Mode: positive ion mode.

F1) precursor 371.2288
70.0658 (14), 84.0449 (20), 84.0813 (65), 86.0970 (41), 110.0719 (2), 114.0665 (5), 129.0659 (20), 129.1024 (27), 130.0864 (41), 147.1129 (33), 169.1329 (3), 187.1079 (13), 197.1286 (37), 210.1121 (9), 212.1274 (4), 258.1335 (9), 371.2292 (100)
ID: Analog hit: PyroGlu-Pro-Lys | NCCCCC(NC(=O)C1CCCN1C(=O)C1CCC(=O)N1)C(=O)O | [M+H]+ | delta +16.0313 | +CH4. Ion C17H31N4O5+, neutral C17H30N4O5. The formula is firmer than the structure. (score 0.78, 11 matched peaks). RT = 316 s.
Annotated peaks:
  371.2292 precursor
  197.1286 C10H17N2O2+
  147.1129 C6H15N2O2+
  130.0864 C6H12NO2+
  129.1024 C6H13N2O+
  86.0970 C5H12N+
  84.0813 C5H10N+
  84.0449 C4H6NO+
  70.0658 C4H8N+

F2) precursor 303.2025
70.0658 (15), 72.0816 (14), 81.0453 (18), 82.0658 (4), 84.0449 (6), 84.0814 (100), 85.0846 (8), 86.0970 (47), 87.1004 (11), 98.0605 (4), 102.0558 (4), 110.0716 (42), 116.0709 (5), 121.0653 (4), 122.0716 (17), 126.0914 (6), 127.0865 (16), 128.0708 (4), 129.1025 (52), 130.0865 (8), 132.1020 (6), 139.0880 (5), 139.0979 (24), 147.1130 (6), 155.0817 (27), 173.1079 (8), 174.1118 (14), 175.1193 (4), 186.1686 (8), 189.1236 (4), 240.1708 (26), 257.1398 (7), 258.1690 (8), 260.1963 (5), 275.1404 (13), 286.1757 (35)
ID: Best ion formula, uncertain: C13H27N4O4+. Another ion of the same compound would help confirm this. RT = 317 s.
Annotated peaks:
  286.1757 C13H24N3O4+
  240.1708 C12H22N3O2+
  173.1079 C11H13N2+
  155.0817 C7H11N2O2+
  147.1130 C6H15N2O2+
  139.0979 C6H11N4+
  132.1020 C6H14NO2+
  130.0865 C6H12NO2+
  129.1025 C6H13N2O+
  128.0708 C6H10NO2+
  127.0865 C6H11N2O+
  126.0914 C7H12NO+
  122.0716 C6H8N3+
  121.0653 C8H9O+
  116.0709 C5H10NO2+
  110.0716 C5H8N3+
  102.0558 C4H8NO2+
  98.0605 C5H8NO+
  86.0970 C5H12N+
  84.0814 C5H10N+
  84.0449 C4H6NO+
  81.0453 C4H5N2+
  72.0816 C4H10N+
  70.0658 C4H8N+

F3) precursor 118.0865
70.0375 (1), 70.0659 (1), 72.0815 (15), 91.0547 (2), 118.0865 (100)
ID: Ion formula C5H12NO2+; adduct and structure open. Likely class: Carboxylic acids and derivatives. RT = 318 s.
Annotated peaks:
  118.0865 precursor
  72.0815 C4H10N+

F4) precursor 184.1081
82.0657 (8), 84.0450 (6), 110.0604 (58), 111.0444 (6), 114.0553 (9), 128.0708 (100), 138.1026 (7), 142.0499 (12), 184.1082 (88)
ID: Ion formula C8H14N3O2+; adduct and structure open. RT = 319 s.
Annotated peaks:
  184.1082 precursor
  138.1026 C7H12N3+
  128.0708 C6H10NO2+
  114.0553 C5H8NO2+
  111.0444 C6H7O2+
  110.0604 C6H8NO+
  84.0450 C4H6NO+
  82.0657 C5H8N+

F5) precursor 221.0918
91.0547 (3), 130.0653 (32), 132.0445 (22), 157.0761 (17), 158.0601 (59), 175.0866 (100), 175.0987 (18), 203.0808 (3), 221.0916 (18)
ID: C11H13N2O3+; most likely C11H12N2O3 as [M+H]+. No structure assigned. Likely class: Indoles and derivatives. RT = 320 s.
Structure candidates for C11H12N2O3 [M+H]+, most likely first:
  Oxindolylalanine, NC(CC1C(=O)Nc2ccccc21)C(=O)O (0.52)
  O=C(O)C1CC2c3ccccc3NOC2N1 (0.04)
  2-(3-amino-2-oxo-3,4-dihydro-1H-quinolin-4-yl)acetic acid, NC1C(=O)Nc2ccccc2C1CC(=O)O (0.04)
  O=C(O)C1CC2(O)c3ccccc3NC2N1 (0.03)
  none of these (0.37)
Annotated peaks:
  221.0916 precursor
  175.0866 C10H11N2O+
  158.0601 C10H8NO+
  157.0761 C10H9N2+
  132.0445 C8H6NO+
  130.0653 C9H8N+

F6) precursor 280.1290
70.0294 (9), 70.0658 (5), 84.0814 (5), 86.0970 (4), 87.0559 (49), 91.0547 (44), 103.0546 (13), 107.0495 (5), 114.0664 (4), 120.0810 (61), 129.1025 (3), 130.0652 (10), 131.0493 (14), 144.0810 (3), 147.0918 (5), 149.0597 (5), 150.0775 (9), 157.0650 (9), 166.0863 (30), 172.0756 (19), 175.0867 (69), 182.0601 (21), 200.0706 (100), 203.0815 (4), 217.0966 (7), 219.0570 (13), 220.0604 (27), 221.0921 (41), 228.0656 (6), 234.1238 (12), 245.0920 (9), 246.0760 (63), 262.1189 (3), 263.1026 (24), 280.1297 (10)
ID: Putatively asparaginyl-phenylalanine (C13H17N3O4, [M+H]+): c1(CC(NC(=O)C(N)CC(N)=O)C(=O)O)ccccc1 No standard was run, so an isomer is possible. Class: Organic acids and derivatives / Carboxylic acids and derivatives. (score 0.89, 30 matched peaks). RT = 325 s.
Annotated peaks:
  280.1297 precursor
  263.1026 C13H15N2O4+
  262.1189 C13H16N3O3+
  245.0920 C13H13N2O3+
  234.1238 C12H16N3O2+
  221.0921 C11H13N2O3+ from *C(N)C(=O)NC(Cc1ccccc1)C(=O)O
  217.0966 C12H13N2O2+
  203.0815 C11H11N2O2+
  200.0706 C12H10NO2+
  182.0601 C12H8NO+
  175.0867 C10H11N2O+
  172.0756 C11H10NO+
  166.0863 C9H12NO2+ from *NC(Cc1ccccc1)C(=O)O
  157.0650 C11H9O+
  149.0597 C9H9O2+ from *C(Cc1ccccc1)C(=O)O
  147.0918 C9H11N2+
  131.0493 C9H7O+
  130.0652 C9H8N+
  120.0810 C8H10N+ phenylalanine immonium
  107.0495 C7H7O+
  103.0546 C8H7+
  91.0547 C7H7+ benzyl/tropylium
  87.0559 C3H7N2O+
  86.0970 C5H12N+
  84.0814 C5H10N+
  70.0658 C4H8N+
  70.0294 C3H4NO+

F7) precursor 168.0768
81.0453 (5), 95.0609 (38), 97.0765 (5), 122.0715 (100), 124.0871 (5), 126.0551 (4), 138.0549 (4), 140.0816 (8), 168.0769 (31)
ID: Ion formula C7H10N3O2+; adduct and structure open. RT = 325 s.
Annotated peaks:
  168.0769 precursor
  140.0816 C6H10N3O+
  126.0551 C6H8NO2+
  124.0871 C6H10N3+
  122.0715 C6H8N3+
  97.0765 C5H9N2+
  95.0609 C5H7N2+
  81.0453 C4H5N2+

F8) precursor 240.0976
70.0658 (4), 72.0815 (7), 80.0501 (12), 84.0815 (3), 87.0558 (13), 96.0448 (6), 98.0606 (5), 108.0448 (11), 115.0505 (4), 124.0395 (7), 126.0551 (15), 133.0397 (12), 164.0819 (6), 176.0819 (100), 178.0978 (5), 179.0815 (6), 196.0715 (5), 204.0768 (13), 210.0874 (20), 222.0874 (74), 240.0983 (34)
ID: Best ion formula, uncertain: C10H14N3O4+. RT = 330 s.
Annotated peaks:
  240.0983 precursor
  222.0874 C10H12N3O3+
  210.0874 C9H12N3O3+
  204.0768 C10H10N3O2+
  196.0715 C8H10N3O3+
  179.0815 C9H11N2O2+
  178.0978 C9H12N3O+
  176.0819 C9H10N3O+
  164.0819 C8H10N3O+
  133.0397 C7H5N2O+
  126.0551 C6H8NO2+
  124.0395 C6H6NO2+
  115.0505 C4H7N2O2+
  108.0448 C6H6NO+
  98.0606 C5H8NO+
  96.0448 C5H6NO+
  87.0558 C3H7N2O+
  80.0501 C5H6N+
  72.0815 C4H10N+
  70.0658 C4H8N+

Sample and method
Mass spectrometer: Q Exactive
Study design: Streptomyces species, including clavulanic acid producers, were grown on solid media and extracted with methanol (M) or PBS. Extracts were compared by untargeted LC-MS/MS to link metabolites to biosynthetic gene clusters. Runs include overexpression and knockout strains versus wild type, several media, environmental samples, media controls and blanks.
Sample: medium: SY; run type: medium control; extract: methanol
Study: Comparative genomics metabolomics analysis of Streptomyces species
